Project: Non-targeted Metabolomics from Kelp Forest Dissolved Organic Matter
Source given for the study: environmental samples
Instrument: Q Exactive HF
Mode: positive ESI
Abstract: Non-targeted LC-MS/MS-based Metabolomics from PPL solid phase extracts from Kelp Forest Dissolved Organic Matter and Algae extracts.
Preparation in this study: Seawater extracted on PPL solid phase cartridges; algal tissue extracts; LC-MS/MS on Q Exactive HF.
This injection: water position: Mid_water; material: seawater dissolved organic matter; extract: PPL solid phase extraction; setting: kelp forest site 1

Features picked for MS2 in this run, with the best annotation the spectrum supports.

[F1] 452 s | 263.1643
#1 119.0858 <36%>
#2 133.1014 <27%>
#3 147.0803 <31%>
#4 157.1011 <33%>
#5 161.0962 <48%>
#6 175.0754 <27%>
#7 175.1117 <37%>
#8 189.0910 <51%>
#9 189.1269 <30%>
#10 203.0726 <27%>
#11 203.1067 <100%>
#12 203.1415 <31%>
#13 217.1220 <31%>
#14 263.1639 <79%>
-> Peaks explained: 203.1067 C13H15O2+, 189.0910 C12H13O2+. The ion is C16H23O3+. Estimated probability 1.00.

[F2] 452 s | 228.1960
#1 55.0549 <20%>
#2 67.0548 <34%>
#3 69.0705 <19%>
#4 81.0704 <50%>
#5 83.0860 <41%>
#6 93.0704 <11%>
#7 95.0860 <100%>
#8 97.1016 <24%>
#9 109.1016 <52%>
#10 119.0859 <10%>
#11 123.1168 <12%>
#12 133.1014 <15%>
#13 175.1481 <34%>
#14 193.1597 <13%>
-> Fragment formulas: 175.1481 C13H19+, 109.1016 C8H13+, 95.0860 C7H11+, 83.0860 C6H11+, 81.0704 C6H9+, 67.0548 C5H7+. The ion is C13H26NO2+. Class: Fatty Acyls. Estimated probability 1.00.

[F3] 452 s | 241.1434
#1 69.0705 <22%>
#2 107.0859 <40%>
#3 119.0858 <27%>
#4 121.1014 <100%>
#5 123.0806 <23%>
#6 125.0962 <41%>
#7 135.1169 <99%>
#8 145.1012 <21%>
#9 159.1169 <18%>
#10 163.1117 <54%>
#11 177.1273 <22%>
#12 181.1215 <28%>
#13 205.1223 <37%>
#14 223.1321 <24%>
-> Main product ions: 205.1223 C13H17O2+, 163.1117 C11H15O+, 135.1169 C10H15+, 125.0962 C8H13O+, 121.1014 C9H13+, 107.0859 C8H11+. Likely formula C13H20O4 ([M+H]+, ion C13H21O4+). Estimated probability 0.95.

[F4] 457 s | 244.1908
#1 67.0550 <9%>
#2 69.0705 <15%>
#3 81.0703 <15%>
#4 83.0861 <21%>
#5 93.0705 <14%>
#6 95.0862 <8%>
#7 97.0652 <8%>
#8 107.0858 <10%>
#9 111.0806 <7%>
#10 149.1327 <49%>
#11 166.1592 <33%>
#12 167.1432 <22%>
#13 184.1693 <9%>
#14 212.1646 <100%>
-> Fragment formulas: 212.1646 C12H22NO2+, 166.1592 C11H20N+, 149.1327 C11H17+. Likely formula C13H25NO3 ([M+H]+, ion C13H26NO3+). Class: Fatty Acyls. Estimated probability 0.98.

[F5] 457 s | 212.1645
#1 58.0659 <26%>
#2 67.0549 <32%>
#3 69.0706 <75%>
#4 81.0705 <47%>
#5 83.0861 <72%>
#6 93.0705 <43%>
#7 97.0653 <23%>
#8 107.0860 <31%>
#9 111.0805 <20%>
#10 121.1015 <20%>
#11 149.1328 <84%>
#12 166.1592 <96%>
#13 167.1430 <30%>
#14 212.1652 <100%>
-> Main product ions: 166.1592 C11H20N+, 149.1328 C11H17+, 93.0705 C7H9+, 83.0861 C6H11+, 81.0705 C6H9+, 69.0706 C5H9+. Level 3: related to the [M+H-H2O]+ ion of Dodecanedioic acid, O=C(O)CCCCCCCCCCC(=O)O, with +HN -O (-0.9840 Da). That gives C12H22NO2+. Likely change: O replaced by NH (such as acid to amide). The link is tentative. Co-elutes with F4, which gives this ion as a fragment: possibly formed in the source.

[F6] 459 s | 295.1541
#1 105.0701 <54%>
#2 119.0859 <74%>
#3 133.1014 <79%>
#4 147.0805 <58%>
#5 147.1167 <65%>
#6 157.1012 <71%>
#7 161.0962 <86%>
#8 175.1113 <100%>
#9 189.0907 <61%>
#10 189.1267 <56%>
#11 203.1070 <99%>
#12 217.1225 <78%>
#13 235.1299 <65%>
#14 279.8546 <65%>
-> Fragments: 203.1070 C13H15O2+, 175.1113 C12H15O+. The ion is C16H23O5+. Estimated probability 1.00.

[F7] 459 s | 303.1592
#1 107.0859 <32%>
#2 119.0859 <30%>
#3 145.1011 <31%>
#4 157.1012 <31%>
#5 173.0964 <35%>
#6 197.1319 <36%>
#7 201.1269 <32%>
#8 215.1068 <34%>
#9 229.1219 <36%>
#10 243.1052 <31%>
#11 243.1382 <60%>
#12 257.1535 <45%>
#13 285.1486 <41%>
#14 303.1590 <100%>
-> Fragment formulas: 285.1486 C18H21O3+, 257.1535 C17H21O2+, 243.1382 C16H19O2+, 173.0964 C12H13O+. The ion is C18H23O4+. Estimated probability 1.00.

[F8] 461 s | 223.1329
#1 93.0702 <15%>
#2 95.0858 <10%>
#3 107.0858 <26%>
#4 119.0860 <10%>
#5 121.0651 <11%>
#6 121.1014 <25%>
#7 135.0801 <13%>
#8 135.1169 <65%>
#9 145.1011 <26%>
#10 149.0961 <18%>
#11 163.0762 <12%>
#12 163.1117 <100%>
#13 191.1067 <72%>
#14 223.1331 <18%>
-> Fragments: 191.1067 C12H15O2+, 163.1117 C11H15O+. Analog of 2-Methyl-3-methoxy-4-phenylbutyric acid (COC(Cc1ccccc1)C(C)C(=O)O); mass difference +14.0157, +CH2. Formula C13H18O3, [M+H]+. The scaffold is a hypothesis.

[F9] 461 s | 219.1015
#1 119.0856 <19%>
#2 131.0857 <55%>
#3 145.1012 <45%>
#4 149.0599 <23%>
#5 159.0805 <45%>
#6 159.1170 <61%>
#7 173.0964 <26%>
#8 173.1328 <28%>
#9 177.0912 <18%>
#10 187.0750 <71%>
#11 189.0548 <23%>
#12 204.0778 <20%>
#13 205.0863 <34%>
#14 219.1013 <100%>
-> The ion is C13H15O3+. Estimated probability 1.00.

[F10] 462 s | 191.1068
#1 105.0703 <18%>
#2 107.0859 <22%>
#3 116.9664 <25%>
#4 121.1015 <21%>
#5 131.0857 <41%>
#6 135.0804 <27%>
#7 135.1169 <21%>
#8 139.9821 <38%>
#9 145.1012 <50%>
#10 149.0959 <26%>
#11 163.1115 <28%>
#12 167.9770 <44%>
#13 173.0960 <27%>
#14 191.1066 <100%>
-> Peaks explained: 173.0960 C12H13O+, 163.1115 C11H15O+, 145.1012 C11H13+, 131.0857 C10H11+. The ion is C12H15O2+. Estimated probability 1.00.

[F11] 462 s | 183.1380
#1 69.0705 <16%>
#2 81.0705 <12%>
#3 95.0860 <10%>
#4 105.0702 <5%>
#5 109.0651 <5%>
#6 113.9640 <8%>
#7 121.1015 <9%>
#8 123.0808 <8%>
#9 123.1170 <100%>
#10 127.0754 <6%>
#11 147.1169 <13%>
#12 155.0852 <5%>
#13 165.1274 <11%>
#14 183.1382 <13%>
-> Fragment formulas: 165.1274 C11H17O+, 147.1169 C11H15+, 123.1170 C9H15+, 95.0860 C7H11+, 81.0705 C6H9+, 69.0705 C5H9+. Likely formula C11H18O2 ([M+H]+, ion C11H19O2+). Estimated probability 0.79.
Possible structures for C11H18O2 [M+H]+ (probability): CC1(C)CCCC2(C)OC(=O)CC12 0.09; 6-(3-hexenyl)tetrahydro-2H-pyran-2-one, CCC=CCCC1CCCC(=O)O1 0.07; none of these 0.84

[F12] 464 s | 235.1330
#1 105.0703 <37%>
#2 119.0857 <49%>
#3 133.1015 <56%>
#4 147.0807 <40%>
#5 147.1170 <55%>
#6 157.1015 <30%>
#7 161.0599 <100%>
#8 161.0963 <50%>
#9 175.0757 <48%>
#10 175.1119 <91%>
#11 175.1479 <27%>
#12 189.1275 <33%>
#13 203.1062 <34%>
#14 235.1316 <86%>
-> Not annotated.

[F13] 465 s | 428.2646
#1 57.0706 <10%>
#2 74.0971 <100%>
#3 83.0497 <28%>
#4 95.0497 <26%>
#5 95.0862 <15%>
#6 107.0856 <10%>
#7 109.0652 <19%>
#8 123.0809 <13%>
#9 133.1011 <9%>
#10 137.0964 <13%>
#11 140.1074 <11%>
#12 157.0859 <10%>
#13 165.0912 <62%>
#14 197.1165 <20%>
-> Assigned ions: 165.0912 C10H13O2+, 109.0652 C7H9O+, 95.0862 C7H11+, 95.0497 C6H7O+, 83.0497 C5H7O+, 74.0971 C4H12N+. The ion is C22H38NO7+. Estimated probability 0.97.

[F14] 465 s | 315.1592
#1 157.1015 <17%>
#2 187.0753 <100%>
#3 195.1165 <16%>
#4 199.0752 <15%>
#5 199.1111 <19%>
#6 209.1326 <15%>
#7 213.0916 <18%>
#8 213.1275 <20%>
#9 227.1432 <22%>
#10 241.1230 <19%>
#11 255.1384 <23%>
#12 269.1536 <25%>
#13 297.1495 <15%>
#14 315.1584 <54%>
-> Fragments: 269.1536 C18H21O2+, 255.1384 C17H19O2+, 187.0753 C12H11O2+. The ion is C19H23O4+. Estimated probability 1.00.

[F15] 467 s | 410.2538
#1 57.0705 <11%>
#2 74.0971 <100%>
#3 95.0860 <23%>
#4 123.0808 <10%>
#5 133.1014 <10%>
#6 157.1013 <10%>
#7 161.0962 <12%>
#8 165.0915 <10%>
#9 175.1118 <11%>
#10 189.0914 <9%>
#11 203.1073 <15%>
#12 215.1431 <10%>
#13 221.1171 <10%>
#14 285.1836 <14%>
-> Fragments: 203.1073 C13H15O2+, 175.1118 C12H15O+, 161.0962 C11H13O+, 95.0860 C7H11+, 74.0971 C4H12N+, 57.0705 C4H9+. The ion is C22H36NO6+. Estimated probability 0.99.

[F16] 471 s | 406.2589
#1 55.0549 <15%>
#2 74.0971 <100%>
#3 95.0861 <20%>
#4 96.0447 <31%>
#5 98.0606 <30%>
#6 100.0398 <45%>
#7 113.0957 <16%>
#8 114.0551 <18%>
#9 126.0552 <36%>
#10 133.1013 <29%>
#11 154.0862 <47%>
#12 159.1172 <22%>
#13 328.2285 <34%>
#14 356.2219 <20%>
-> Fragments: 154.0862 C8H12NO2+, 126.0552 C6H8NO2+, 100.0398 C4H6NO2+, 74.0971 C4H12N+. The ion is C23H36NO5+. Estimated probability 0.98.

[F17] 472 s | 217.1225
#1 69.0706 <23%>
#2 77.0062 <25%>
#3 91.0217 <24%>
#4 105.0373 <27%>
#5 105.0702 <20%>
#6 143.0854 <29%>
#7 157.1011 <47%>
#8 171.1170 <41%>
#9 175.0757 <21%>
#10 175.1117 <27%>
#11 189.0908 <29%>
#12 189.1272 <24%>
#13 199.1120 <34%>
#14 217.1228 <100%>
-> Peaks explained: 199.1120 C14H15O+, 189.0908 C12H13O2+, 171.1170 C13H15+, 157.1011 C12H13+. The ion is C14H17O2+. Estimated probability 1.00.

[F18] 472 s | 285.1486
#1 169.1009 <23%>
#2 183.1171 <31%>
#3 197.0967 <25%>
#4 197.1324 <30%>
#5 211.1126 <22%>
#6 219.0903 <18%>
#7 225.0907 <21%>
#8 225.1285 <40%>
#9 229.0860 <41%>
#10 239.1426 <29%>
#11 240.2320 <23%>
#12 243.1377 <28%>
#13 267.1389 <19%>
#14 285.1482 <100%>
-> Assigned ions: 243.1377 C16H19O2+, 229.0860 C14H13O3+, 225.1285 C16H17O+, 197.1324 C15H17+, 197.0967 C14H13O+, 183.1171 C14H15+. The ion is C18H21O3+. Estimated probability 0.99.

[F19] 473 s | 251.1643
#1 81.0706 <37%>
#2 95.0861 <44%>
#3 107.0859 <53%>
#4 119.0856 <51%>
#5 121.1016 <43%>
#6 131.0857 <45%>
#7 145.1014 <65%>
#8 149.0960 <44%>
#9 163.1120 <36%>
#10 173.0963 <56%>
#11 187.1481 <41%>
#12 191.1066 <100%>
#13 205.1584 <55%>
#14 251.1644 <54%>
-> Peaks explained: 205.1584 C14H21O+, 191.1066 C12H15O2+, 173.0963 C12H13O+, 145.1014 C11H13+. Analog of 3a-hydroxy-3,5a,9-trimethyl-3,4,5,6,7,9b-hexahydrobenzo[g][1]benzofuran-2,8-dione (CC1=C2C3OC(=O)C(C)C3(O)CCC2(C)CCC1=O); mass difference -13.9793, +H2 -O. Formula C15H22O3, [M+H]+. The scaffold is a hypothesis.

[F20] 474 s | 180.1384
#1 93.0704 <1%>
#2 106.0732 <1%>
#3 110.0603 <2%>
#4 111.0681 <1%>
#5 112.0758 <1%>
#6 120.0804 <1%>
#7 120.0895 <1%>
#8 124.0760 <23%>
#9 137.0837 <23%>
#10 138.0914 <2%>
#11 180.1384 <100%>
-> Fragment formulas: 138.0914 C8H12NO+, 124.0760 C7H10NO+. The ion is C11H18NO+. Estimated probability 1.00.

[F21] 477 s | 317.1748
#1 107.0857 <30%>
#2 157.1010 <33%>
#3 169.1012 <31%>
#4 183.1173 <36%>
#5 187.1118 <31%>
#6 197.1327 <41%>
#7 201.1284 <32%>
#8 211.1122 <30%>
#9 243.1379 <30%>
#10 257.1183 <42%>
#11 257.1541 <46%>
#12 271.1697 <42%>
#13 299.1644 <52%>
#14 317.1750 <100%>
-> Fragments: 299.1644 C19H23O3+, 271.1697 C18H23O2+, 257.1541 C17H21O2+, 257.1183 C16H17O3+. The ion is C19H25O4+. Estimated probability 1.00.

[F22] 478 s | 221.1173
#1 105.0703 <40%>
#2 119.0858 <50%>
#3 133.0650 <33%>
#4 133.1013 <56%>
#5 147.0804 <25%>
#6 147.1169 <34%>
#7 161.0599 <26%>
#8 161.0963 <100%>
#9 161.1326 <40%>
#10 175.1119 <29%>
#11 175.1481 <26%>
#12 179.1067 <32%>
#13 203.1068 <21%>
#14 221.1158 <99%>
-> Unknown.

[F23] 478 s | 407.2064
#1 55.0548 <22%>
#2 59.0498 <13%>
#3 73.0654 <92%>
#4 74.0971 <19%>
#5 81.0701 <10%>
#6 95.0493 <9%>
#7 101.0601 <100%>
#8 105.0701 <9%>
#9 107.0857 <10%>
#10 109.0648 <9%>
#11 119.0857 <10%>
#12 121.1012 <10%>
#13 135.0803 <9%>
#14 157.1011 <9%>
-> Fragment formulas: 101.0601 C5H9O2+, 73.0654 C4H9O+, 59.0498 C3H7O+, 55.0548 C4H7+. The ion is C22H31O7+. Estimated probability 0.98.

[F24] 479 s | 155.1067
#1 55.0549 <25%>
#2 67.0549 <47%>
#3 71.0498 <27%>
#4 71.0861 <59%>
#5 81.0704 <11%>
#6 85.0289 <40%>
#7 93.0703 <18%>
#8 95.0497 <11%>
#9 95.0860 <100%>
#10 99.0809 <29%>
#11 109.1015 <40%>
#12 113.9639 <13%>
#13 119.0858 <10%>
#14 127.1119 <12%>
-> Assigned ions: 109.1015 C8H13+, 99.0809 C6H11O+, 95.0860 C7H11+, 85.0289 C4H5O2+, 71.0861 C5H11+, 67.0549 C5H7+. The ion is C9H15O2+. Estimated probability 1.00.
Possible structures (probability): 5-pentyl-3H-furan-2-one, CCCCCC1=CCC(=O)O1 as [M+H]+ 0.10; 4-oxononanoic acid, CCCCCC(=O)CCC(=O)O as [M+H-H2O]+ 0.06; none of these 0.84

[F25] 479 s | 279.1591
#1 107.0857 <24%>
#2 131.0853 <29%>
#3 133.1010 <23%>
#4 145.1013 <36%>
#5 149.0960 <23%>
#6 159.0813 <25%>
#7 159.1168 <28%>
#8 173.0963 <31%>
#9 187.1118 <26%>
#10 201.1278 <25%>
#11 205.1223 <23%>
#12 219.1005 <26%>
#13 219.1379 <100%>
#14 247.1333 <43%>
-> Main product ions: 247.1333 C15H19O3+, 219.1379 C14H19O2+, 145.1013 C11H13+. The ion is C16H23O4+. Estimated probability 1.00.

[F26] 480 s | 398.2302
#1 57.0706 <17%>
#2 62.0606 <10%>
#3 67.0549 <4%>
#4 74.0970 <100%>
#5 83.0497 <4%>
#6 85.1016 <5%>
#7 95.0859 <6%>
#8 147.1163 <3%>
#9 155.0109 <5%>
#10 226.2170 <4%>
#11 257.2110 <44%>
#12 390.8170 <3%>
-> Assigned ions: 257.2110 C15H29O3+, 95.0859 C7H11+, 85.1016 C6H13+, 74.0970 C4H12N+, 62.0606 C2H8NO+, 57.0706 C4H9+. [M+H]+ of LPE 12:0, C17H36NO7P (rule-based lipid annotation).

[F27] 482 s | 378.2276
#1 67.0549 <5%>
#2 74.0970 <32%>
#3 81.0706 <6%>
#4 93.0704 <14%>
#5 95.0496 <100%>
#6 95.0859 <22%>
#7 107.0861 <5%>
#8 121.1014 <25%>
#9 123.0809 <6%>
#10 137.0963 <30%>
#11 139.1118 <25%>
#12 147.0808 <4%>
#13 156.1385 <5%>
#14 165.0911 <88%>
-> The ion is C21H32NO5+. Estimated probability 1.00.

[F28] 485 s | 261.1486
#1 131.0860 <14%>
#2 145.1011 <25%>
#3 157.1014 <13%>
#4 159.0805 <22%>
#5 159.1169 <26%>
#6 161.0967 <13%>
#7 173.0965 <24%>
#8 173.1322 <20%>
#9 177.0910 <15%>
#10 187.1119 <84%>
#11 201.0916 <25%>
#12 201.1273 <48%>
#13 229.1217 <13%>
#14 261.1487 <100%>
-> Fragments: 201.1273 C14H17O+, 187.1119 C13H15O+, 159.1169 C12H15+. The ion is C16H21O3+. Estimated probability 1.00.

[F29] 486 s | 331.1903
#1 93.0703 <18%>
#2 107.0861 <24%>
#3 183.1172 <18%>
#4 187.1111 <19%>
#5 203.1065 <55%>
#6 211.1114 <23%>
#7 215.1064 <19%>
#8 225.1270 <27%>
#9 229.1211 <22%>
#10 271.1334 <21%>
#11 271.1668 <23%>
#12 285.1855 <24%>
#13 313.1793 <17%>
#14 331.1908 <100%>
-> The ion is C20H27O4+. Estimated probability 0.99.

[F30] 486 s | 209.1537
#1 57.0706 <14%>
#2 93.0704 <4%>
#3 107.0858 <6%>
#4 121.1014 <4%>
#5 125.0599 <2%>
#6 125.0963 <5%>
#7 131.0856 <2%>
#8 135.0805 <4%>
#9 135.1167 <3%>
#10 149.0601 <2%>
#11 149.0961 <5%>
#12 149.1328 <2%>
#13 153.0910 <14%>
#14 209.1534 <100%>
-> Fragment formulas: 153.0910 C9H13O2+, 149.0961 C10H13O+, 107.0858 C8H11+, 57.0706 C4H9+. The ion is C13H21O2+. Estimated probability 1.00.

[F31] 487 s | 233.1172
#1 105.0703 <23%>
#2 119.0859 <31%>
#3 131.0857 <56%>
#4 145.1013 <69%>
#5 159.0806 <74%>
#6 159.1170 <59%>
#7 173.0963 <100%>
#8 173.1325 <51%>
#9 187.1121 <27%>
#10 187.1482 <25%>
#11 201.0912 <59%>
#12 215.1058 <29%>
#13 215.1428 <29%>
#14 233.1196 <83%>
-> Not annotated.

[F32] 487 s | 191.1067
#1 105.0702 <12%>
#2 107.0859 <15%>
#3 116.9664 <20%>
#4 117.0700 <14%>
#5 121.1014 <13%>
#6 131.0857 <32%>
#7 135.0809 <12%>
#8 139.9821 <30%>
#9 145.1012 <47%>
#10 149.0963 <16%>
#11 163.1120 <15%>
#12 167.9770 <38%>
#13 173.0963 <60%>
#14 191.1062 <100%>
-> Main product ions: 173.0963 C12H13O+, 163.1120 C11H15O+, 149.0963 C10H13O+, 145.1012 C11H13+, 131.0857 C10H11+, 107.0859 C8H11+. The ion is C12H15O2+. Estimated probability 1.00.

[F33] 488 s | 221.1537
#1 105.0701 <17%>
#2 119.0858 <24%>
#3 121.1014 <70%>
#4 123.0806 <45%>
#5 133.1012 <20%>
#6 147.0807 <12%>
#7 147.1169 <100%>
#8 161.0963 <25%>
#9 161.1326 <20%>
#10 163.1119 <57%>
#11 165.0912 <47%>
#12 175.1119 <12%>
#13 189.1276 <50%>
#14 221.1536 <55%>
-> Peaks explained: 163.1119 C11H15O+, 147.1169 C11H15+, 121.1014 C9H13+. The ion is C14H21O2+. Estimated probability 1.00.
